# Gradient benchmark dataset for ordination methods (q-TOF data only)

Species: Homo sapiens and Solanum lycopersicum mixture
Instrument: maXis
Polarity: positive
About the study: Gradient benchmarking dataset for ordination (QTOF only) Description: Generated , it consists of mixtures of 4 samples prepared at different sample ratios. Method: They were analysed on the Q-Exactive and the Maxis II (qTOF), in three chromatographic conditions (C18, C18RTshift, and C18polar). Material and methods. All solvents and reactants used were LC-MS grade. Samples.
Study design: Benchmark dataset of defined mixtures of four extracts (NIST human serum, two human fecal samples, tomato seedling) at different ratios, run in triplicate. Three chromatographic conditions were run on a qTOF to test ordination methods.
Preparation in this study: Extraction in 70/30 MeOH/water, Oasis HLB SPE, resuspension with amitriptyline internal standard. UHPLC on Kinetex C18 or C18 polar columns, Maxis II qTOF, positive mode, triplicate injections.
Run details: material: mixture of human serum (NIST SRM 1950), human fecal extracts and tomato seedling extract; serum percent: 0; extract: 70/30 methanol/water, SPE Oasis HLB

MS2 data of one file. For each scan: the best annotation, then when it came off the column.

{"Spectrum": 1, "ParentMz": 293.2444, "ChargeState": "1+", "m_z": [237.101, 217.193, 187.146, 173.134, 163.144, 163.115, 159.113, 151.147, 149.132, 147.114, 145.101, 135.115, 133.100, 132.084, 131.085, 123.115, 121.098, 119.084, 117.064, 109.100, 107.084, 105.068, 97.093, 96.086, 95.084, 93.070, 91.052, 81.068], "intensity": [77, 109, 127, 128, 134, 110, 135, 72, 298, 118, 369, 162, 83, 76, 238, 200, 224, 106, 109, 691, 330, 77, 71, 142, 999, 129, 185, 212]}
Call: Composition C19H33O2+; not identified further. Observed at 7.78 min.
Fragment ions: 217.193: C16H25+ loss of C3H8O2; 151.147: C11H19+; 149.132: C11H17+; 145.101: C11H13+; 133.100: C10H13+; 131.085: C10H11+; 123.115: C9H15+; 119.084: C9H11+; 109.100: C8H13+; 107.084: C8H11+; 105.068: C8H9+; 95.084: C7H11+; 93.070: C7H9+

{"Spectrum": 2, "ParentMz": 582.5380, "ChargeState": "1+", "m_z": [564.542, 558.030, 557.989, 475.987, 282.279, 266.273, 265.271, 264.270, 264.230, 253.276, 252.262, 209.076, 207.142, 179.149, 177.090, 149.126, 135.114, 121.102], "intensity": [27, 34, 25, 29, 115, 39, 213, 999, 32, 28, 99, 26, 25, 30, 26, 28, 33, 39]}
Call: Likely formula C36H71NO4 ([M+H]+, ion C36H72NO4+). Observed at 13.04 min.
Fragment ions: 282.279: C18H36NO+; 264.270: C18H34N+

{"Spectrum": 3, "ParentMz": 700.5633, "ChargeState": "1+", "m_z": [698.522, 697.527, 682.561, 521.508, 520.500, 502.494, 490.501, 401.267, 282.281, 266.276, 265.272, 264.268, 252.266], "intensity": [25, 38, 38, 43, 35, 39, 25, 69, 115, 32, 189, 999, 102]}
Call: Likely formula C40H77NO8 ([M+H]+, ion C40H78NO8+). Observed at 13.38 min.
Fragment ions: 521.508: C38H65+; 282.281: C18H36NO+; 264.268: C18H34N+; 252.266: C17H34N+

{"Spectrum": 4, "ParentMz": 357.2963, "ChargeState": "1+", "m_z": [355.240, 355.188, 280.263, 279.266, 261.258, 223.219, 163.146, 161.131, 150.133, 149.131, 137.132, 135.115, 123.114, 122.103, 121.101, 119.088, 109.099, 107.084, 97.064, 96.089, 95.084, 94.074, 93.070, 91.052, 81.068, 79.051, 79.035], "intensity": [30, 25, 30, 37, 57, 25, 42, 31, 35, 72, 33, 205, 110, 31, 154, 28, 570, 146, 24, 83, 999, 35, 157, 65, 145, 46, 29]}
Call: Likely formula C21H40O4 ([M+H]+, ion C21H41O4+). Observed at 8.74 min.
Fragment ions: 261.258: C19H33+ loss of C2H8O4; 163.146: C12H19+; 149.131: C11H17+; 135.115: C10H15+; 121.101: C9H13+; 107.084: C8H11+; 95.084: C7H11+; 93.070: C7H9+; 81.068: C6H9+

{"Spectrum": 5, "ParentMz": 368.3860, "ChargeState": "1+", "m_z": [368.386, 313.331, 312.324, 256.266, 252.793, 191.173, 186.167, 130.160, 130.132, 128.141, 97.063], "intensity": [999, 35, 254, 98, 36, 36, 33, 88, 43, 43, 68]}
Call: Likely formula C24H49NO ([M+H]+, ion C24H50NO+). Observed at 13.87 min.
Fragment ions: 368.386: C24H50NO+ (precursor); 312.324: C20H42NO+ loss of C4H8; 256.266: C16H34NO+; 130.160: C8H20N+; 97.063: C6H9O+
Chance of each structure for C24H49NO [M+H]+: N,N-dibutylhexadecanamide, CCCCCCCCCCCCCCCC(=O)N(CCCC)CCCC, p=0.30; CCCCCCCCCCCCCCCC(=O)N(CC(C)C)CC(C)C (in silico), p=0.06; something else, p=0.64

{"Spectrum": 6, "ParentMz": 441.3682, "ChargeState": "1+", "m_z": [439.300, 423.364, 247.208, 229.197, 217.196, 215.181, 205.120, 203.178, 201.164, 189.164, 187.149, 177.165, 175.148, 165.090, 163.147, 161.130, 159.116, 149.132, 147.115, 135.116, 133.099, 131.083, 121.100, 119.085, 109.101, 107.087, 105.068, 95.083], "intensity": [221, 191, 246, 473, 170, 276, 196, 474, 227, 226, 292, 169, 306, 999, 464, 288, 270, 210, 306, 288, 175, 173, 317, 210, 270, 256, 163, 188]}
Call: Composition C30H49O2+; not identified further. Observed at 7.45 min.
Fragment ions: 423.364: C30H47O+ loss of H2O; 247.208: C17H27O+; 229.197: C17H25+; 217.196: C16H25+; 215.181: C16H23+; 205.120: C13H17O2+; 203.178: C15H23+; 201.164: C15H21+; 189.164: C14H21+; 187.149: C14H19+; 177.165: C13H21+; 175.148: C13H19+; 165.090: C10H13O2+; 163.147: C12H19+; 159.116: C12H15+; 149.132: C11H17+; 147.115: C11H15+; 135.116: C10H15+; 121.100: C9H13+; 119.085: C9H11+; 109.101: C8H13+; 107.087: C8H11+; 105.068: C8H9+

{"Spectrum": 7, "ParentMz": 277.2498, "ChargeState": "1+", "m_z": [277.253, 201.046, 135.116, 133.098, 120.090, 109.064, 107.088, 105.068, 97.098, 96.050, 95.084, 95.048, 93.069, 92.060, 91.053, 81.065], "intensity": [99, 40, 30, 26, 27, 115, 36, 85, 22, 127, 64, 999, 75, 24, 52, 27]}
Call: Composition C19H33O+; not identified further. Observed at 9.36 min.
Fragment ions: 277.253: C19H33O+ (precursor); 109.064: C7H9O+; 105.068: C8H9+; 95.084: C7H11+; 95.048: C6H7O+; 93.069: C7H9+; 91.053: C7H7+
Chance of each structure for C19H32O [M+H]+: 2-pentadec-14-enylfuran, C=CCCCCCCCCCCCCCc1ccco1, p=0.11; something else, p=0.89

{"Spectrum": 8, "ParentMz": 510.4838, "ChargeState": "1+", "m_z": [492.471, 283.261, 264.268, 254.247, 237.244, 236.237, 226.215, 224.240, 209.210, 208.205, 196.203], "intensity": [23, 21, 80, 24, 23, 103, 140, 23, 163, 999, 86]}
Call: Likely formula C32H63NO3 ([M+H]+, ion C32H64NO3+). Likely class: Sphingolipids. Observed at 14.06 min.
Fragment ions: 264.268: C18H34N+; 236.237: C16H30N+; 226.215: C14H28NO+; 208.205: C14H26N+

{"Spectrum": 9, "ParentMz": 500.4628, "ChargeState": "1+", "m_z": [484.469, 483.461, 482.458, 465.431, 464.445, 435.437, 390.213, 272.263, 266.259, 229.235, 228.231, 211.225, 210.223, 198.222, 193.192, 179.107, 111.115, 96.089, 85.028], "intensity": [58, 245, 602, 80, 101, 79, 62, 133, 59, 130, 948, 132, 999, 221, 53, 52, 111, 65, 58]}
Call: Likely formula C30H61NO4 ([M+H]+, ion C30H62NO4+). Observed at 12.68 min.
Fragment ions: 482.458: C30H60NO3+ loss of H2O; 465.431: C30H57O3+ loss of H2O + NH3; 464.445: C30H58NO2+ loss of 2 H2O; 228.231: C14H30NO+; 210.223: C14H28N+; 198.222: C13H28N+; 179.107: C11H15O2+; 111.115: C8H15+; 85.028: C4H5O2+

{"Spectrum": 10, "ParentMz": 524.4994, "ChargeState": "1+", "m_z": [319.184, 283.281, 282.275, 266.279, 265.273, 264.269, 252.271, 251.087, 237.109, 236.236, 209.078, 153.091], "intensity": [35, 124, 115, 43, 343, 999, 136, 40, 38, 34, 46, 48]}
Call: Likely formula C33H65NO3 ([M+H]+, ion C33H66NO3+). Observed at 14.39 min.
Fragment ions: 264.269: C18H34N+; 252.271: C17H34N+; 153.091: C9H13O2+
